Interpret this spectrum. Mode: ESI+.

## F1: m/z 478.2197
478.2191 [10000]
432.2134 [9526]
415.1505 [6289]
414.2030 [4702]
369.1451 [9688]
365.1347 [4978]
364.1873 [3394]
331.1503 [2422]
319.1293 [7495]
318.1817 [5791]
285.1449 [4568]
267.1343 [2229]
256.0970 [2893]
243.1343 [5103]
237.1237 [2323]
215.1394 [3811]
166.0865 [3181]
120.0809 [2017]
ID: Ion C23H32N3O8+, likely [M+H]+ of C23H31N3O8; structure open. Estimated probability 0.95. Retention time: 157 s.
Annotated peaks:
m/z 120.0809 C8H10N+
m/z 166.0865 C9H12NO2+
m/z 215.1394 C10H19N2O3+
m/z 237.1237 C12H17N2O3+
m/z 243.1343 C11H19N2O4+
m/z 256.0970 C15H14NO3+
m/z 267.1343 C13H19N2O4+
m/z 285.1449 C13H21N2O5+ (loss of C10H11NO3)
m/z 318.1817 C17H24N3O3+ (loss of C6H8O5)
m/z 319.1293 C16H19N2O5+ (loss of C7H13NO3)
m/z 331.1503 C14H23N2O7+ (loss of C9H9NO)
m/z 364.1873 C18H26N3O5+ (loss of C5H6O3)
m/z 365.1347 C17H21N2O7+ (loss of C6H11NO)
m/z 369.1451 C20H21N2O5+ (loss of C3H11NO3)
m/z 414.2030 C22H28N3O5+ (loss of CH2O2 + H2O)
m/z 415.1505 C21H23N2O7+ (loss of C2H9NO)
m/z 432.2134 C22H30N3O6+ (loss of CH2O2)
m/z 478.2191 C23H32N3O8+ (precursor)

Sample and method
Species: Streptomyces sp. BK038
MS platform: Q Exactive
Material: culture supernatant
Method: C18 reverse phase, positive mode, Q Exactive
Medium: R2A
Strain: Streptomyces sp. BK038
Extract: methanol-water (1:1)
Data set: Populus trees 153 microbial isolates
